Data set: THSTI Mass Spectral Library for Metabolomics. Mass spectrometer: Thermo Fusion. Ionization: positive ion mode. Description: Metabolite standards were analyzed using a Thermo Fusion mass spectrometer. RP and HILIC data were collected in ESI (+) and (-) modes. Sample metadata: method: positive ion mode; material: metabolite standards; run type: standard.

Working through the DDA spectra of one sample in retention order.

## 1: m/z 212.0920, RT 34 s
170.1142:4 153.0541:12[C8H9O3+ loss of C2H5NO] 149.1326:6 140.9046:4 111.0440:100[C6H7O2+] 107.0854:12[C8H11+] 95.0854:5[C7H11+] 93.0696:13[C7H9+] 89.0835:4 81.0697:14[C6H9+] 79.0540:9[C6H7+] 55.0581:5 52.9861:3 51.9467:4
Result: Likely formula C10H10O4 ([M+NH4]+, ion C10H14NO4+). Class: Phenol esters. Estimated probability 0.98.
Candidates for C10H10O4 [M+NH4]+, with the chance of each: (3-acetyloxyphenyl) acetate, CC(=O)Oc1cccc(OC(C)=O)c1: 0.20; 1,2-Diacetoxybenzene, CC(=O)Oc1ccccc1OC(C)=O: 0.12; (2-methyl-1,3-benzodioxol-4-yl) acetate, CC(=O)Oc1cccc2c1OC(C)O2: 0.03; not listed: 0.65

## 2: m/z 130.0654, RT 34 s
130.0649:100[C9H8N+ (precursor)] 128.0494:6 105.0448:3 103.0541:16[C8H7+ loss of HCN] 95.0489:13 88.1184:3 77.0384:10[C6H5+ loss of C3H3N] 71.0602:8 61.9741:3
Result: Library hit: Quinoline; C9H7N; [M+H]+; c1ccc2ncccc2c1. Alternative with the same formula: Isoquinoline (c1ccc2cnccc2c1). (Organoheterocyclic compounds / Quinolines and derivatives)

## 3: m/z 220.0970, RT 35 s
174.0546:5[C10H8NO2+ loss of C2H6O] 146.0598:100[C9H8NO+ loss of C3H6O2] 132.0442:11[C8H6NO+ loss of C4H8O2] 128.0493:10[C9H6N+ loss of C3H8O3]
Result: Ion formula C12H14NO3+; adduct and structure open. Estimated probability 1.00.

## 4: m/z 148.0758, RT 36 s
148.0755:100[C9H10NO+ (precursor)] 133.0521:30[C8H7NO+•] 131.0494:2 130.0650:30[C9H8N+ loss of H2O] 120.0806:24[C8H10N+ loss of CO] 110.8481:2 107.0665:3 105.0334:25[C7H5O+ loss of C2H5N] 104.0493:5 103.0542:18[C8H7+ loss of CH3NO] 95.0490:7 77.0384:6 75.8996:2 52.9457:2
Result: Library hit: 3-methyl-2-oxindole; C9H9NO; [M+H]+; CC1C(O)=Nc2ccccc21. Could also be Cc1c(O)[nH]c2ccccc12. Compound class: Indoles and derivatives.

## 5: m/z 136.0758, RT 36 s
136.0755:40[C8H10NO+ (precursor)] 119.0348:12 118.0650:100[C8H8N+ loss of H2O] 117.0570:11[C8H7N+•] 109.0103:14 94.0650:16[C6H8N+ loss of C2H2O] 91.0542:83[C7H7+ loss of CH3NO]
Result: Ion formula C8H10NO+; adduct and structure open. Estimated probability 1.00.

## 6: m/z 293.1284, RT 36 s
293.1277:4[C18H17N2O2+ (precursor)] 148.0755:48[C9H10NO+] 147.0676:11[C9H9NO+•] 146.0598:100[C9H8NO+] 128.0494:7[C9H6N+]
Result: Likely formula C18H16N2O2 ([M+H]+, ion C18H17N2O2+). Estimated probability 0.78.
Candidates for C18H16N2O2 [M+H]+, with the chance of each: CC1(C2(C)C(=O)Nc3ccccc32)C(=O)Nc2ccccc21 (in silico): 0.15; O=C1CCN(N2CCC(=O)c3ccccc32)c2ccccc21: 0.05; not listed: 0.80

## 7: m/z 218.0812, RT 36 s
218.0808:6[C12H12NO3+ (precursor)] 190.0495:100[C10H8NO3+ loss of C2H4] 172.0390:18[C10H6NO2+ loss of C2H6O] 144.0442:11[C9H6NO+ loss of C3H6O2] 128.0493:3 116.0494:12[C8H6N+]
Result: Ion formula C12H12NO3+; adduct and structure open. Class: Quinolines and derivatives. Estimated probability 1.00.

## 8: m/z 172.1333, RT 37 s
172.1326:5[C9H18NO2+ (precursor)] 155.1062:6[C9H15O2+ loss of NH3] 137.0957:5[C9H13O+ loss of H2O + NH3] 119.0853:7[C9H11+ loss of 2 H2O + NH3] 116.0492:14 111.0803:5[C7H11O+ loss of C2H7NO] 109.1011:100[C8H13+ loss of CH5NO2] 95.0855:10[C7H11+ loss of C2H7NO2] 93.0699:5[C7H9+ loss of C2H9NO2] 91.0544:5[C7H7+ loss of C2H11NO2] 88.0596:3 83.0853:9[C6H11+ loss of C3H7NO2] 81.0699:20[C6H9+ loss of C3H9NO2] 67.0543:24[C5H7+]
Result: Likely formula C9H14O2 ([M+NH4]+, ion C9H18NO2+). Estimated probability 0.81.
